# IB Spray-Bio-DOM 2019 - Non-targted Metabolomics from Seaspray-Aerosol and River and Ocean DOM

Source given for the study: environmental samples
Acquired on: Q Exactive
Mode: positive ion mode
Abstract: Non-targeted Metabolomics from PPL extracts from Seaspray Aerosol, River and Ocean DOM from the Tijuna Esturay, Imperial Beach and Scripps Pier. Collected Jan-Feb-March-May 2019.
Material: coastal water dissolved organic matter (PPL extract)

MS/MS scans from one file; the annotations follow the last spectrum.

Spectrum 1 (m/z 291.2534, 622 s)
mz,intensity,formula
81.0702,6,C6H9+
85.1014,25,C6H13+
89.0599,100,
93.0700,7,C7H9+
95.0857,7,C7H11+
107.0704,6,C4H11O3+
107.0857,7,C8H11+
121.1013,8,C9H13+
133.0861,17,
151.0967,32,C6H15O4+
Spectrum 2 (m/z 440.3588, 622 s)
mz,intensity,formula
85.1014,22,C6H13+
89.0599,100,C4H9O2+
95.0857,6,C7H11+
133.0861,56,
139.1121,6,C9H15O+
171.1382,9,C10H19O2+
177.1126,17,C8H17O4+
229.2165,6,C14H29O2+
283.1758,20,C12H27O7+
423.3322,16,C22H47O7+ (NH3 lost)
Spectrum 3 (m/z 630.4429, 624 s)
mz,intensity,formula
85.1015,21,C6H13+
87.0443,15,C4H7O2+
89.0599,54,C4H9O2+
117.0548,100,C5H9O3+
117.0913,10,C6H13O2+
129.0912,20,C7H13O2+
133.0862,28,
145.0862,42,C7H13O3+
161.0814,11,C7H13O4+
177.1127,11,C8H17O4+
Spectrum 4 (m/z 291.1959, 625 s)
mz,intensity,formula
81.0701,72,C6H9+
93.0701,89,C7H9+
95.0857,79,C7H11+
107.0857,79,C8H11+
119.0857,67,C9H11+
121.1014,94,C9H13+
133.1014,65,
135.1170,76,C10H15+
151.0392,100,C8H7O3+
193.0862,70,C11H13O3+ (C7H14 lost)
Spectrum 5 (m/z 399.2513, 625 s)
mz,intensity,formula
83.0858,26,C6H11+
98.9843,18,H4O4P+
101.0963,40,C6H13O+ (*CCOCCCC)
125.0000,7,C2H6O4P+
143.0107,18,C2H8O5P+
199.0733,100,C6H16O5P+
225.0892,2,C8H18O5P+
243.0997,3,C8H20O6P+
299.1624,36,C12H28O6P+ (*OP(=O)(OCCOCCCC)OCCOCCCC)
399.2520,5,C18H40O7P+ (precursor)
Spectrum 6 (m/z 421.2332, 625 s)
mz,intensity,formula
120.9662,1,
141.0887,2,C6H14NaO2+
146.9819,39,C2H5NaO4P+
203.0445,8,C6H13NaO4P+
221.0553,13,C6H15NaO5P+
321.1443,34,C12H27NaO6P+
421.2332,100,C18H39NaO7P+ (precursor)
Spectrum 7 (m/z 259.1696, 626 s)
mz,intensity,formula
81.0702,6,C6H9+
83.0858,7,C6H11+
93.0700,7,C7H9+
149.1328,25,C11H17+
159.1171,7,C12H15+
167.1433,13,C11H19O+ (C6H4O lost)
226.1356,8,
241.1591,85,C17H21O+ (H2O lost)
245.1752,21,
259.1699,100,C17H23O2+ (precursor)
Spectrum 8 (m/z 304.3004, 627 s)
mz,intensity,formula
91.0544,45,C7H7+
212.2376,27,C14H30N+ (C7H8 lost)
304.3003,100,C21H38N+ (precursor)
Spectrum 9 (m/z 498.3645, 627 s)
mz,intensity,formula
85.1014,12,C6H13+
89.0599,25,C4H9O2+
117.0549,100,C5H9O3+
117.0913,3,
133.0862,11,
161.0812,11,C7H13O4+
177.1125,4,
215.2012,4,
355.1969,4,
498.3656,6,C24H52NO9+ (precursor)
Spectrum 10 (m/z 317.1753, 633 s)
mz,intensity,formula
95.0857,4,C7H11+
107.0856,4,
109.1014,4,
121.1014,4,C9H13+
257.1542,100,C17H21O2+ (C2H4O2 lost)
271.1699,26,C18H23O2+ (CH2O2 lost)
285.1494,19,C18H21O3+ (CH4O lost)
285.1864,4,
299.1653,23,C19H23O3+ (H2O lost)
317.1762,23,C19H25O4+ (precursor)
Spectrum 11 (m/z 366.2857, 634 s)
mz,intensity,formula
85.1014,13,C6H13+
89.0599,22,C4H9O2+
106.0864,14,
117.0548,100,C5H9O3+
117.0911,9,C6H13O2+
133.0861,7,
163.0968,7,C7H15O4+
212.2376,17,C14H30N+
223.1180,22,C9H19O6+
349.2958,9,
Spectrum 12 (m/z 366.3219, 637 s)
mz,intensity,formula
85.1014,43,C6H13+
89.0599,100,
107.0705,9,C4H11O3+
113.1326,9,C8H17+
117.0912,17,C6H13O2+
133.0862,54,
151.0968,29,C6H15O4+
195.1230,80,C8H19O5+
209.1387,14,C9H21O5+
349.2956,23,C19H41O5+ (NH3 lost)

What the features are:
1 (291.2534): Likely formula C16H34O4 ([M+H]+, ion C16H35O4+). Class: Organooxygen compounds. Estimated probability 0.93.
Ranked candidates for C16H34O4 [M+H]+: 0.30 2-[2-(2-decoxyethoxy)ethoxy]ethanol, CCCCCCCCCCOCCOCCOCCO; 0.16 2-[2-[2-(8-methylnonoxy)ethoxy]ethoxy]ethanol, CC(C)CCCCCCCOCCOCCOCCO; 0.06 2-[2-[2-(7-methylnonoxy)ethoxy]ethoxy]ethanol, CCC(C)CCCCCCOCCOCCOCCO; 0.06 2-[2-[2-(3-methylnonoxy)ethoxy]ethoxy]ethanol, CCCCCCC(C)CCOCCOCCOCCO; 0.42 something else
2 (440.3588): Likely formula C22H46O7 ([M+NH4]+, ion C22H50NO7+). Class: Organooxygen compounds. Estimated probability 0.99.
Ranked candidates for C22H46O7 [M+NH4]+: 0.44 CCCCCCCCCCOCCOCCOCCOCCOCCOCCO; 0.05 CC(C)CCCCCCCOCCOCCOCCOCCOCCOCCO; 0.51 something else
3 (630.4429): Likely formula C30H60O12 ([M+NH4]+, ion C30H64NO12+).
4 (291.1959): The ion is C18H27O3+.
5 (399.2513): C18H39O7P, seen as [M+H]+. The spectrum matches Tri(butoxyethyl)phosphate, CCCCOCCOP(=O)(OCCOCCCC)OCCOCCCC (MSI level 2). Belongs to Organic acids and derivatives / Organic phosphoric acids and derivatives.
6 (421.2332): Likely formula C18H39O7P ([M+Na]+, ion C18H39NaO7P+). Class: Organic phosphoric acids and derivatives. Estimated probability 1.00.
Ranked candidates for C18H39O7P [M+Na]+: 0.17 Tri(butoxyethyl)phosphate, CCCCOCCOP(=O)(OCCOCCCC)OCCOCCCC; 0.83 something else
7 (259.1696): The ion is C17H23O2+.
8 (304.3004): The ion is C21H38N+. Class: Benzene and substituted derivatives. Estimated probability 1.00.
9 (498.3645): Likely formula C24H48O9 ([M+NH4]+, ion C24H52NO9+). Class: Carboxylic acids and derivatives. Estimated probability 0.99.
Ranked candidates for C24H48O9 [M+NH4]+: 0.22 CCCCCCCCCOCCOCCOCCOCCOCCOCCOCC(=O)OC (in silico); 0.78 something else
10 (317.1753): The ion is C19H25O4+.
11 (366.2857): Likely formula C18H36O6 ([M+NH4]+, ion C18H40NO6+). Class: Carboxylic acids and derivatives.
12 (366.3219): Likely formula C19H40O5 ([M+NH4]+, ion C19H44NO5+). Class: Organooxygen compounds. Estimated probability 0.96.
Ranked candidates for C19H40O5 [M+NH4]+: 0.49 2-[2-[2-(2-undecoxyethoxy)ethoxy]ethoxy]ethanol, CCCCCCCCCCCOCCOCCOCCOCCO; 0.51 something else
